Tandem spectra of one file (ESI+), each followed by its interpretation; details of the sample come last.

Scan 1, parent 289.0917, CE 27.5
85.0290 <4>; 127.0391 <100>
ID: Composition C12H17O8+; not identified further. (p = 1.00).
Peak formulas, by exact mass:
127.0391 = C6H7O3+
85.0290 = C4H5O2+

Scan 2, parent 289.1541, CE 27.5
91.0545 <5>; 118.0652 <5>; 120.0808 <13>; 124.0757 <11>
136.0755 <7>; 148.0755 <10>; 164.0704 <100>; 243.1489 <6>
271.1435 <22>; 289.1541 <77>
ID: Composition C16H21N2O3+; not identified further. (p = 0.99).
Peak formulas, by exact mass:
289.1541 = C16H21N2O3+ (precursor)
271.1435 = C16H19N2O2+
243.1489 = C15H19N2O+
164.0704 = C9H10NO2+
148.0755 = C9H10NO+
136.0755 = C8H10NO+
124.0757 = C7H10NO+
120.0808 = C8H10N+
118.0652 = C8H8N+
91.0545 = C7H7+

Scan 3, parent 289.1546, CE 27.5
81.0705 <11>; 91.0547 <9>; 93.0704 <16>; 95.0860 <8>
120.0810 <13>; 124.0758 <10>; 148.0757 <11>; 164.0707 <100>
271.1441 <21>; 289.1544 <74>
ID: Composition C16H21N2O3+; not identified further. (p = 0.99).
Peak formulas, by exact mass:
289.1544 = C16H21N2O3+ (precursor)
271.1441 = C16H19N2O2+
164.0707 = C9H10NO2+
148.0757 = C9H10NO+
124.0758 = C7H10NO+
120.0810 = C8H10N+
95.0860 = C7H11+
93.0704 = C7H9+
91.0547 = C7H7+
81.0705 = C6H9+

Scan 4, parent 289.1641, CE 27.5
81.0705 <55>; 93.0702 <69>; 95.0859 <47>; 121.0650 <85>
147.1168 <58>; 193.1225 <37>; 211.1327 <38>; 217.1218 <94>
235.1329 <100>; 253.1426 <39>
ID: Ion C14H25O6+, likely [M+H]+ of C14H24O6; structure open. (p = 0.97).
Chance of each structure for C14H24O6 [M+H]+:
3,10-dihydroxy-4,9-dimethyldodec-6-enedioic acid, CC(CC=CCC(C)C(O)CC(=O)O)C(O)CC(=O)O, p=30%
not listed, p=70%
Peak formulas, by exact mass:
253.1426 = C14H21O4+
235.1329 = C14H19O3+
217.1218 = C14H17O2+
211.1327 = C12H19O3+
193.1225 = C12H17O2+
147.1168 = C11H15+
121.0650 = C8H9O+
95.0859 = C7H11+
93.0702 = C7H9+
81.0705 = C6H9+

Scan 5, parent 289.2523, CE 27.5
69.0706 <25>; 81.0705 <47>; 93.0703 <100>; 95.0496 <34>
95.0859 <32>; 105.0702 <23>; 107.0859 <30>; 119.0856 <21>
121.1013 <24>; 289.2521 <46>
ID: Composition C20H33O+; not identified further. Class: Prenol lipids. (p = 1.00).
Peak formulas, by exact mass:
289.2521 = C20H33O+ (precursor)
121.1013 = C9H13+
119.0856 = C9H11+
107.0859 = C8H11+
105.0702 = C8H9+
95.0859 = C7H11+
95.0496 = C6H7O+
93.0703 = C7H9+
81.0705 = C6H9+
69.0706 = C5H9+

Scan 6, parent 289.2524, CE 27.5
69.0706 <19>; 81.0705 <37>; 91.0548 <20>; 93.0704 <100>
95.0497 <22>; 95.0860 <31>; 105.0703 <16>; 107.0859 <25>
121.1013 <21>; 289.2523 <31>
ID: Composition C20H33O+; not identified further. Class: Prenol lipids. (p = 1.00).
Peak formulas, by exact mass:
289.2523 = C20H33O+ (precursor)
121.1013 = C9H13+
107.0859 = C8H11+
105.0703 = C8H9+
95.0860 = C7H11+
95.0497 = C6H7O+
93.0704 = C7H9+
91.0548 = C7H7+
81.0705 = C6H9+
69.0706 = C5H9+

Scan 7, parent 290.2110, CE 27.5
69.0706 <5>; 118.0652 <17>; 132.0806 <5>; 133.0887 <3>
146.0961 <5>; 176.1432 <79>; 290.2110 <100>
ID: Composition C18H28NO2+; not identified further. (p = 0.99).
Peak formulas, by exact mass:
290.2110 = C18H28NO2+ (precursor)
176.1432 = C12H18N+
146.0961 = C10H12N+
132.0806 = C9H10N+
118.0652 = C8H8N+
69.0706 = C5H9+

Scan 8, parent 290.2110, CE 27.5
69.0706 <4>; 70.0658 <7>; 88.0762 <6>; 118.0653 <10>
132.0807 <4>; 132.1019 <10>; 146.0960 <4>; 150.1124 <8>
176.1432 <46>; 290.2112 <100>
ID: Composition C18H28NO2+; not identified further. (p = 0.98).
Peak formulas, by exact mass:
290.2112 = C18H28NO2+ (precursor)
176.1432 = C12H18N+
146.0960 = C10H12N+
132.1019 = C6H14NO2+
132.0807 = C9H10N+
118.0653 = C8H8N+
88.0762 = C4H10NO+
70.0658 = C4H8N+
69.0706 = C5H9+

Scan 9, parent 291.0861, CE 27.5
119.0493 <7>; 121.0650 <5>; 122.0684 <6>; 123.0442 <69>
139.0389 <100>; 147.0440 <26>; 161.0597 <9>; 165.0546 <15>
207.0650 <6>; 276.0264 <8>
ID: C15H14O6, seen as [M+H]+. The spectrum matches epicatechin, Oc1cc(O)c2c(c1)OC(c1ccc(O)c(O)c1)C(O)C2 (MSI level 2). The isomer 3`,4,4`,5,7-Pentahydroxyflavan (Oc1cc(O)c2c(c1)OC(c1ccc(O)c(O)c1)CC2O) fits about as well.
Peak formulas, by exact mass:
207.0650 = C11H11O4+
165.0546 = C9H9O3+
161.0597 = C10H9O2+
147.0440 = C9H7O2+
139.0389 = C7H7O3+
123.0442 = C7H7O2+
119.0493 = C8H7O+

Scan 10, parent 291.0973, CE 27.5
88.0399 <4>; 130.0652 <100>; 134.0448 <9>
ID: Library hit: Indole-3-acetyl-L-aspartic acid; C14H14N2O5; [M+H]+; O=C(O)CC(NC(=O)Cc1c[nH]c2ccccc12)C(=O)O.
Peak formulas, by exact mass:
134.0448 = C4H8NO4+
130.0652 = C9H8N+ indolylmethyl (quinolinium)
88.0399 = C3H6NO2+

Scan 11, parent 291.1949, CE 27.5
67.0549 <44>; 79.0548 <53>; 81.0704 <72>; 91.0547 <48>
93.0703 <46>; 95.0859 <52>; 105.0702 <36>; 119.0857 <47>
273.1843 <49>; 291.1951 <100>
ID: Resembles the [M+H-H2O]+ spectrum of FA 18:3;O2 (m/z 293.2111); the precursor differs by -H2. That gives C18H27O3+. The scaffold is a hypothesis.
Peak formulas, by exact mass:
291.1951 = C18H27O3+ (precursor)
273.1843 = C18H25O2+
119.0857 = C9H11+
105.0702 = C8H9+
95.0859 = C7H11+
93.0703 = C7H9+
91.0547 = C7H7+
81.0704 = C6H9+
79.0548 = C6H7+
67.0549 = C5H7+

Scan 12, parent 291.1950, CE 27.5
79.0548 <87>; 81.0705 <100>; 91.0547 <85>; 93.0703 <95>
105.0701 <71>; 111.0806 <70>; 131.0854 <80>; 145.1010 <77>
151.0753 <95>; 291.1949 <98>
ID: Composition C18H27O3+; not identified further. (p = 1.00).
Peak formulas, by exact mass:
291.1949 = C18H27O3+ (precursor)
151.0753 = C9H11O2+
145.1010 = C11H13+
131.0854 = C10H11+
111.0806 = C7H11O+
105.0701 = C8H9+
93.0703 = C7H9+
91.0547 = C7H7+
81.0705 = C6H9+
79.0548 = C6H7+

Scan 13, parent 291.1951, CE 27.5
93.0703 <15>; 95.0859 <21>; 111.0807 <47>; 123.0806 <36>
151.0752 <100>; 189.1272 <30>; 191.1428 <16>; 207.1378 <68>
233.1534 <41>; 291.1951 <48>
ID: Composition C18H27O3+; not identified further. (p = 0.99).
Peak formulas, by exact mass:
291.1951 = C18H27O3+ (precursor)
233.1534 = C15H21O2+
207.1378 = C13H19O2+
191.1428 = C13H19O+
189.1272 = C13H17O+
151.0752 = C9H11O2+
123.0806 = C8H11O+
111.0807 = C7H11O+
95.0859 = C7H11+
93.0703 = C7H9+

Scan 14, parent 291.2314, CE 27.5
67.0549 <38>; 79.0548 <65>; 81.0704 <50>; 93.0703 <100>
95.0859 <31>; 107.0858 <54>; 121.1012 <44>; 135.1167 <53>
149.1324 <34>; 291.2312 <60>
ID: Composition C19H31O2+; not identified further. (p = 1.00).
Peak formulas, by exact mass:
291.2312 = C19H31O2+ (precursor)
149.1324 = C11H17+
135.1167 = C10H15+
121.1012 = C9H13+
107.0858 = C8H11+
95.0859 = C7H11+
93.0703 = C7H9+
81.0704 = C6H9+
79.0548 = C6H7+
67.0549 = C5H7+

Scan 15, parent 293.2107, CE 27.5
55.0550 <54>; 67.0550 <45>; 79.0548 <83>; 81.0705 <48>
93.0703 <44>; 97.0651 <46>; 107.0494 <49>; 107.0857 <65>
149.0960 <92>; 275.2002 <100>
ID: Composition C18H29O3+; not identified further. (p = 1.00).
Peak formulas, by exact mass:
275.2002 = C18H27O2+
149.0960 = C10H13O+
107.0857 = C8H11+
107.0494 = C7H7O+
97.0651 = C6H9O+
93.0703 = C7H9+
81.0705 = C6H9+
79.0548 = C6H7+
67.0550 = C5H7+
55.0550 = C4H7+

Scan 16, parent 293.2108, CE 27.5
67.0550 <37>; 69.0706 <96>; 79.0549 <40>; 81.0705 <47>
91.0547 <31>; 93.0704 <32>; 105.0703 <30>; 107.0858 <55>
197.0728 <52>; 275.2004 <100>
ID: Composition C18H29O3+; not identified further. (p = 1.00).
Peak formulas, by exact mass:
275.2004 = C18H27O2+
107.0858 = C8H11+
105.0703 = C8H9+
93.0704 = C7H9+
91.0547 = C7H7+
81.0705 = C6H9+
79.0549 = C6H7+
69.0706 = C5H9+
67.0550 = C5H7+

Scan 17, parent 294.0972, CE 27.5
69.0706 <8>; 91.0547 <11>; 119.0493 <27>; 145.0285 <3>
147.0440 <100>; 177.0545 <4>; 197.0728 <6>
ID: Composition C14H16NO6+; not identified further. (p = 1.00).
Peak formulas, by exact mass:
147.0440 = C9H7O2+
119.0493 = C8H7O+
91.0547 = C7H7+
69.0706 = C5H9+

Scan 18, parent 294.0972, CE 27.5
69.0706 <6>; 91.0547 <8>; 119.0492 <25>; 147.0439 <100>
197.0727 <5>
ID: Composition C14H16NO6+; not identified further. (p = 1.00).
Peak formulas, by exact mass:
147.0439 = C9H7O2+
119.0492 = C8H7O+
91.0547 = C7H7+
69.0706 = C5H9+

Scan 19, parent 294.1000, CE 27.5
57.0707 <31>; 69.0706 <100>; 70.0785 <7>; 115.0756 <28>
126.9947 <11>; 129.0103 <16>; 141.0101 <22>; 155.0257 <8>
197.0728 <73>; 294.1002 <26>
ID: Neutral formula C14H16ClN3O2 ([M+H]+); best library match Triadimefon, SMILES CC(C)(C)C(=O)C(Oc1ccc(Cl)cc1)n1cncn1.
Peak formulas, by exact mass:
294.1002 = C14H17ClN3O2+ (precursor)
197.0728 = C11H14ClO+
155.0257 = C8H8ClO+
141.0101 = C7H6ClO+
129.0103 = C6H6ClO+
126.9947 = C6H4ClO+
115.0756 = C6H11O2+
69.0706 = C5H9+
57.0707 = C4H9+

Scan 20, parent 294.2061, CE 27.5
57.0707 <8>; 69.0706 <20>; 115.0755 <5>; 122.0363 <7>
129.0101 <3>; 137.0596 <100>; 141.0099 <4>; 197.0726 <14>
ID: Composition C17H28NO3+; not identified further. (p = 1.00).
Peak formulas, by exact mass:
137.0596 = C8H9O2+
115.0755 = C6H11O2+
69.0706 = C5H9+
57.0707 = C4H9+

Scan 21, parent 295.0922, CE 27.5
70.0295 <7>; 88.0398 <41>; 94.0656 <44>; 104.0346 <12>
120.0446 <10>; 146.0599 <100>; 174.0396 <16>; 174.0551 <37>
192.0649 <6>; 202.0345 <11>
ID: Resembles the [M+H]+ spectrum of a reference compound (CC(=O)NC(CC(=O)c1ccccc1N)C(=O)O, m/z 251.1026); the precursor differs by +CO2. Ion C13H15N2O6+, neutral C13H14N2O6. Reads as a carboxyl group added.
Peak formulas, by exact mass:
202.0345 = C7H8NO6+
192.0649 = C10H10NO3+
174.0551 = C10H8NO2+
174.0396 = C6H8NO5+
146.0599 = C9H8NO+
120.0446 = C7H6NO+
104.0346 = C3H6NO3+
94.0656 = C6H8N+
88.0398 = C3H6NO2+
70.0295 = C3H4NO+

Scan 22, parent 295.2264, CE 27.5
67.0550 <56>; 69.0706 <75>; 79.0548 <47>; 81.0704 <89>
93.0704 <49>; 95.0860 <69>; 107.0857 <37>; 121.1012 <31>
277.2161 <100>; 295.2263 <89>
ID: Composition C18H31O3+; not identified further. (p = 1.00).
Peak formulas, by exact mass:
295.2263 = C18H31O3+ (precursor)
277.2161 = C18H29O2+
121.1012 = C9H13+
107.0857 = C8H11+
95.0860 = C7H11+
93.0704 = C7H9+
81.0704 = C6H9+
79.0548 = C6H7+
69.0706 = C5H9+
67.0550 = C5H7+

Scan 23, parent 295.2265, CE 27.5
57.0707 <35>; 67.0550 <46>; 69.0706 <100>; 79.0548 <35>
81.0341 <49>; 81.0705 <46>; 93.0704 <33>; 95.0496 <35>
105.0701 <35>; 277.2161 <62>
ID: Ion C18H31O3+, likely [M+H]+ of C18H30O3; structure open. (p = 0.91).
Peak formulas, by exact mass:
277.2161 = C18H29O2+
105.0701 = C8H9+
95.0496 = C6H7O+
93.0704 = C7H9+
81.0705 = C6H9+
81.0341 = C5H5O+
79.0548 = C6H7+
69.0706 = C5H9+
67.0550 = C5H7+
57.0707 = C4H9+

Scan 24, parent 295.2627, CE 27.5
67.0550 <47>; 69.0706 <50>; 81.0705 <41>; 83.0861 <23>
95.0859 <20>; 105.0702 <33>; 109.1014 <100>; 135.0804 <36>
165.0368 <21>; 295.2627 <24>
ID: Composition C19H35O2+; not identified further. Class: Fatty Acyls. (p = 1.00).
Peak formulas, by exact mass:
295.2627 = C19H35O2+ (precursor)
135.0804 = C9H11O+
109.1014 = C8H13+
105.0702 = C8H9+
95.0859 = C7H11+
83.0861 = C6H11+
81.0705 = C6H9+
69.0706 = C5H9+
67.0550 = C5H7+

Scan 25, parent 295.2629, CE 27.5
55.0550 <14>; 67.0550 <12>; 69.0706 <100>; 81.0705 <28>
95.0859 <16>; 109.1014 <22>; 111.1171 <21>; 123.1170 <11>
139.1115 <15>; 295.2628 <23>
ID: Composition C19H35O2+; not identified further. (p = 1.00).
Peak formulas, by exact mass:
295.2628 = C19H35O2+ (precursor)
139.1115 = C9H15O+
123.1170 = C9H15+
111.1171 = C8H15+
109.1014 = C8H13+
95.0859 = C7H11+
81.0705 = C6H9+
69.0706 = C5H9+
67.0550 = C5H7+
55.0550 = C4H7+

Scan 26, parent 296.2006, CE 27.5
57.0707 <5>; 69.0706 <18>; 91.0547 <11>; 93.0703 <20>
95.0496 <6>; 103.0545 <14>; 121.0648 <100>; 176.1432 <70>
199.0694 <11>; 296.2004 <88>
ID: Composition C20H26NO+; not identified further. (p = 0.99).
Peak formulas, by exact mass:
296.2004 = C20H26NO+ (precursor)
176.1432 = C12H18N+
121.0648 = C8H9O+
103.0545 = C8H7+
95.0496 = C6H7O+
93.0703 = C7H9+
91.0547 = C7H7+
69.0706 = C5H9+
57.0707 = C4H9+

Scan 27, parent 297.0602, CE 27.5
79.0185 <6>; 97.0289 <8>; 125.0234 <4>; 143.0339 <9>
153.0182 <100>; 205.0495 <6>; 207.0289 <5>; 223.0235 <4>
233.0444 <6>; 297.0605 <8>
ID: Composition C13H13O8+; not identified further. (p = 1.00).
Peak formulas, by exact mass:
297.0605 = C13H13O8+ (precursor)
233.0444 = C12H9O5+
223.0235 = C10H7O6+
207.0289 = C10H7O5+
205.0495 = C11H9O4+
153.0182 = C7H5O4+
143.0339 = C6H7O4+
125.0234 = C6H5O3+
97.0289 = C5H5O2+
79.0185 = C5H3O+

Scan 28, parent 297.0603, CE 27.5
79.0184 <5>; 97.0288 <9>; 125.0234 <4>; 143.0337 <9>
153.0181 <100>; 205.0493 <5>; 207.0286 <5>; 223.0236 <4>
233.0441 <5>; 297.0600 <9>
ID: Composition C13H13O8+; not identified further. (p = 1.00).
Peak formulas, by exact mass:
297.0600 = C13H13O8+ (precursor)
233.0441 = C12H9O5+
207.0286 = C10H7O5+
205.0493 = C11H9O4+
153.0181 = C7H5O4+
143.0337 = C6H7O4+
125.0234 = C6H5O3+
97.0288 = C5H5O2+
79.0184 = C5H3O+

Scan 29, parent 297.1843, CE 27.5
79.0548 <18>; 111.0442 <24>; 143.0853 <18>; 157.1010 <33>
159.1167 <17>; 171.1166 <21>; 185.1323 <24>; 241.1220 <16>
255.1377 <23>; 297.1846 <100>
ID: Composition C20H25O2+; not identified further. (p = 0.94).
Peak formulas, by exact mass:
297.1846 = C20H25O2+ (precursor)
255.1377 = C17H19O2+
241.1220 = C16H17O2+
185.1323 = C14H17+
171.1166 = C13H15+
159.1167 = C12H15+
157.1010 = C12H13+
143.0853 = C11H11+
111.0442 = C6H7O2+
79.0548 = C6H7+

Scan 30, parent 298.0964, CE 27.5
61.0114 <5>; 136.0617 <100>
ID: [M+H]+ of 5'-methylthioadenosine (C11H15N5O3S); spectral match. CSCC1OC(n2cnc3c(N)ncnc32)C(O)C1O.
Peak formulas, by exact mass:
136.0617 = C5H6N5+ protonated adenine
61.0114 = C2H5S+
